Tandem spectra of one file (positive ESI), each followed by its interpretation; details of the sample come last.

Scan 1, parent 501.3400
70.065 56 C4H8N+
72.081 19 C4H10N+
74.061 4 C3H8NO+
84.044 10 C4H6NO+
84.081 33 C5H10N+
86.097 100 C5H12N+
101.071 8 C4H9N2O+
102.055 4 C4H8NO2+
110.071 19 C5H8N3+
116.071 7 C5H10NO2+
117.142 5
129.066 5 C5H9N2O2+
129.102 30
130.086 17 C6H12NO2+
140.069 5
141.066 7 C6H9N2O2+
147.113 31 C6H15N2O2+
163.071 5
173.093 5
174.822 4
175.119 6 C6H15N4O2+
186.124 7
196.144 35 C10H18N3O+
197.129 18 C10H17N2O2+
199.180 5 C11H23N2O+
214.120 5
214.156 19
215.140 14 C10H19N2O3+
224.141 21
242.150 17 C11H20N3O3+
258.144 4
260.197 23 C12H26N3O3+
274.140 5
328.691 4
483.329 19 C23H43N6O5+
484.313 21 C23H42N5O6+
Annotation: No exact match. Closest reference: glutaminylleucyllysine, CC(C)CC(NC(=O)C(N)CCC(N)=O)C(=O)NC(CCCCN)C(=O)O ([M+H]+ 388.2554), shifted by +113.0841 (+C6H11NO). (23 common, 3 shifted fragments) Ion C23H45N6O6+, neutral C23H44N6O6. Probably a leucine or isoleucine residue added; the site is not known. The link is tentative. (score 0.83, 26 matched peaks). RT 0.8 min.

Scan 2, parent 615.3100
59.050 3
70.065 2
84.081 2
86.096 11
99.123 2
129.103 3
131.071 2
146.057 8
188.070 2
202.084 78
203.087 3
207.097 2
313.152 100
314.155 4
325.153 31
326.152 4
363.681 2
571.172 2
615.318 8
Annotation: No annotation. RT 5.0 min.

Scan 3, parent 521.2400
62.073 6
68.095 7
70.065 14 C4H8N+
72.081 15 C4H10N+
84.081 10 C5H10N+
86.097 100 C5H12N+
87.099 6
94.885 7
102.055 13 C4H8NO2+
104.053 16 C4H10NS+
110.071 9 C5H8N3+
113.071 7 C5H9N2O+
120.081 9 C8H10N+
129.102 29
130.086 10 C6H12NO2+
130.105 6
147.114 8 C6H15N2O2+
155.045 11 C6H7N2O3+
169.133 8 C9H17N2O+
172.072 46 C6H10N3O3+
219.970 7
285.155 14
411.147 9
Annotation: Likely formula C20H36N6O8S ([M+H]+, ion C20H37N6O8S+). RT 1.1 min.

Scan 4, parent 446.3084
75.027 100 C3H7S+
92.053 25 C3H10NS+
95.086 3 C7H11+
105.070 3 C8H9+
107.086 5 C8H11+
109.101 3
119.086 3 C9H11+
133.101 3 C10H13+
143.086 3
145.101 4 C11H13+
147.117 4 C11H15+
157.102 3 C12H13+
159.117 8 C12H15+
171.117 4 C13H15+
173.133 3 C13H17+
174.095 13 C8H16NOS+
185.133 3 C14H17+
187.149 3
199.148 7 C15H19+
201.165 3
209.133 12 C16H17+
211.149 3 C16H19+
213.164 13 C16H21+
225.164 3 C17H21+
227.144 9 C16H19O+
227.179 7 C17H23+
237.164 3 C18H21+
241.196 4
295.243 3
319.242 15 C24H31+
337.253 24 C24H33O+
338.256 3
380.295 4
428.298 40 C27H42NOS+
429.304 5
446.309 6 C27H44NO2S+ precursor
Annotation: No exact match. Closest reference: Met-bMCA, CSCCC(NC(=O)CCC(C)C1CCC2C3C(O)C(O)C4CC(O)CCC4(C)C3CCC12C)C(=O)O ([M+H-2H2O]+ 504.3142), shifted by -58.0055 (-C2H2O2). (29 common, 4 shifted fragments) Ion formula C27H44NO2S+. The scaffold is a hypothesis. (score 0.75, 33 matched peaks). RT 5.0 min.

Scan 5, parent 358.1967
70.065 92 C4H8N+
72.081 20 C4H10N+
74.060 2
84.045 14 C4H6NO+
84.081 29 C5H10N+
85.084 2
86.097 100 C5H12N+
87.100 2
101.071 2
102.055 3
110.071 7 C5H8N3+
116.070 14 C5H10NO2+
127.087 7 C6H11N2O+
129.102 40
130.087 3
132.102 30 C6H14NO2+
141.112 2
143.118 3
147.113 10 C6H15N2O2+
155.082 21 C7H11N2O2+
181.097 33 C9H13N2O2+
183.149 3
185.166 6 C10H21N2O+
187.108 2
201.123 3
209.093 26 C10H13N2O3+
212.064 2
215.140 6 C10H19N2O3+
223.774 2
227.103 2
229.155 10 C11H21N2O3+
243.135 3
244.167 3
245.115 2
268.167 2
318.954 2
Annotation: Likely formula C16H27N3O6 ([M+H]+, ion C16H28N3O6+). Class: Carboxylic acids and derivatives. RT 0.9 min.
Candidates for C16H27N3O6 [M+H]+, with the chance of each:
Pro-Glu-Ile, CCC(C)C(NC(=O)C(CCC(=O)O)NC(=O)C1CCCN1)C(=O)O 0.12
Glu-Ile-Pro, CCC(C)C(NC(=O)C(N)CCC(=O)O)C(=O)N1CCCC1C(=O)O 0.03
none of these 0.85

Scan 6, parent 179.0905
58.066 8 C3H8N+
60.056 10
60.081 4
62.982 27
67.055 12
70.066 44 C4H8N+
71.069 13
72.081 7 C4H10N+
84.045 13 C4H6NO+
84.081 100 C5H10N+
85.065 11
85.084 7
86.097 7 C5H12N+
91.054 6
92.079 11
95.049 3
110.071 11 C5H8N3+
119.049 15
119.078 8
124.076 7
129.102 12
130.087 13
133.037 30 C5H6N2NaO+
134.070 6
137.069 85 C5H10N2NaO+
142.086 6
147.113 9
148.936 15
152.071 19
156.975 29
160.982 8
161.030 19
162.064 21 C6H9N3NaO+
169.098 6
174.986 14
179.091 64 C6H12N4NaO+ precursor
Annotation: Composition C6H12N4NaO+; not identified further. Another ion of the same compound would help confirm this. RT 0.2 min.

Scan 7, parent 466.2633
70.065 10 C4H8N+
72.081 9 C4H10N+
74.060 2
83.061 1
84.045 1
84.081 7 C5H10N+
86.097 12 C5H12N+
87.055 1
110.071 28 C5H8N3+
120.081 4 C8H10N+
129.103 5
130.086 1
136.076 2
138.066 2
150.053 1
164.118 7 C9H14N3+
166.062 1
169.059 3
178.135 1
209.140 19 C10H17N4O+
221.091 1
223.155 4
237.135 15 C11H17N4O2+
251.151 4 C12H19N4O2+
264.169 7 C12H23N3NaO2+
268.128 2
292.163 3
310.174 9 C13H25N3NaO4+
321.191 1
332.209 6 C17H26N5O2+
367.195 100 C15H28N4NaO5+
368.198 8
369.178 1
466.265 91 C20H37N5NaO6+ precursor
Annotation: Likely formula C20H37N5O6 ([M+Na]+, ion C20H37N5NaO6+). RT 2.0 min.

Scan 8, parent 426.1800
70.065 16 C4H8N+
72.081 6 C4H10N+
72.973 3
74.060 4 C3H8NO+
84.045 4
84.081 5 C5H10N+
86.097 14 C5H12N+
104.052 4 C4H10NS+
110.071 100 C5H8N3+
120.081 3
129.102 6
148.002 3
156.077 4
209.140 6 C10H17N4O+
235.119 6 C11H15N4O2+
311.116 13
426.180 4 C18H28N5O5S+ precursor
Annotation: Likely formula C18H27N5O5S ([M+H]+, ion C18H28N5O5S+). Class: Carboxylic acids and derivatives. RT 1.4 min.
Candidates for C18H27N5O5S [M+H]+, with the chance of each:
CSCCC(NC(C)=O)C(=O)NC(Cc1cnc[nH]1)C(=O)N1CCCC1C(=O)O (in silico) 0.22
none of these 0.78

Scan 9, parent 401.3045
63.006 7
81.070 11 C6H9+
101.060 8 C5H9O2+
105.070 9 C8H9+
107.086 13 C8H11+
133.061 29
133.102 10 C10H13+
138.872 7
145.101 9 C11H13+
157.101 10 C12H13+
159.117 16 C12H15+
161.132 8 C12H17+
163.112 9 C11H15O+
199.149 12 C15H19+
209.133 10 C16H17+
211.149 11 C16H19+
213.165 9
225.164 7 C17H21+
227.142 16 C16H19O+
227.180 8 C17H23+
255.214 7
319.242 15 C24H31+
337.253 29 C24H33O+
383.295 100 C26H39O2+
401.304 11 C26H41O3+ precursor
Annotation: Composition C26H41O3+; not identified further. Class: Steroids and steroid derivatives. RT 5.9 min.

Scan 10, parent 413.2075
60.045 1
70.066 11 C4H8N+
72.081 7 C4H10N+
84.081 3
86.097 22 C5H12N+
107.049 1
110.072 6
115.086 1
117.033 1
120.081 3
141.103 1
145.029 22 C9H5O2+
147.044 15 C9H7O2+
149.060 1
155.082 2
157.134 1
177.055 100 C10H9O3+
178.059 3
201.123 6 C9H17N2O3+
219.150 1
220.133 11 C13H18NO2+
226.119 1
237.160 27 C13H21N2O2+
250.144 5 C14H20NO3+
263.139 1
267.170 9 C14H23N2O3+
413.205 3 C23H29N2O5+ precursor
Annotation: Likely formula C23H28N2O5 ([M+H]+, ion C23H29N2O5+). Class: Cinnamic acids and derivatives. RT 3.4 min.
Candidates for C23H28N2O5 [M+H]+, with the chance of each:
COc1cc(C=CC(=O)NCCCCNC(=O)CCc2ccc(O)cc2)ccc1O (in silico) 0.16
COc1cc(C=CC(=O)N(CCCCN)C(=O)CCc2ccc(O)cc2)ccc1O (in silico) 0.04
none of these 0.80

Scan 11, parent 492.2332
70.065 26 C4H8N+
72.081 14 C4H10N+
74.061 3
77.003 3
86.097 44 C5H12N+
102.055 4 C4H8NO2+
110.071 5 C5H8N3+
116.071 66 C5H10NO2+
120.081 100 C8H10N+
129.103 5
135.005 3
222.275 3
248.902 4
280.693 3
417.950 4
454.812 4
Annotation: Likely formula C24H33N3O8 ([M+H]+, ion C24H34N3O8+). Class: Carboxylic acids and derivatives. RT 3.8 min.

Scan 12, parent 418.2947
81.070 5 C6H9+
107.086 4 C8H11+
109.899 3
119.049 4 C8H7O+
121.101 4 C9H13+
123.045 5 C7H7O2+
136.076 100 C8H10NO+
138.938 3
155.010 5
165.055 58 C9H9O3+
182.081 85 C9H12NO3+
209.817 3
398.984 4
Annotation: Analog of Tyr-C15:0 (CCCCCCCCCCCCCCC(=O)NC(Cc1ccc(O)cc1)C(=O)O); mass difference +12.0000, +C. 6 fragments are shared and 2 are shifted. Likely C25H39NO4, observed as [M+H]+. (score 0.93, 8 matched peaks). RT 6.8 min.

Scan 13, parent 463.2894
70.065 47 C4H8N+
72.081 23 C4H10N+
84.044 9 C4H6NO+
84.081 12 C5H10N+
86.097 90 C5H12N+
87.055 2
87.100 4
102.055 3
110.071 13 C5H8N3+
116.071 5 C5H10NO2+
120.081 36 C8H10N+
129.102 8
130.086 3
136.076 5 C8H10NO+
138.053 9 C5H9NNaO2+
143.118 3
145.060 3
154.084 5 C6H13NNaO2+
157.097 3
159.092 6 C10H11N2+
164.068 5 C7H11NNaO2+
167.082 6 C8H11N2O2+
185.092 5 C8H13N2O3+
188.071 15 C11H10NO2+
189.074 2
201.124 6 C9H17N2O3+
205.097 10 C11H13N2O2+
207.112 6 C11H15N2O2+
219.150 2
253.152 21 C11H22N2NaO3+
279.170 5 C15H23N2O3+
320.231 9 C16H31N3NaO2+
332.160 3
350.207 9
366.237 30 C17H33N3NaO4+
463.290 100 C22H40N4NaO5+ precursor
Annotation: Likely formula C22H40N4O5 ([M+Na]+, ion C22H40N4NaO5+). RT 3.1 min.

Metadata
Species: Mus musculus
Instrument: Q Exactive
Study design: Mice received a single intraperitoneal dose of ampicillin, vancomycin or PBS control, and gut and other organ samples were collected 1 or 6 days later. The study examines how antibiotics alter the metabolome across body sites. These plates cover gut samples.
Extract: methanol-water (1:1)
Material: jejunum
Method: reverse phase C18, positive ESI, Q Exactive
Study: ABX 3D Mouse Plates 1-16
Tags: 3DMouse
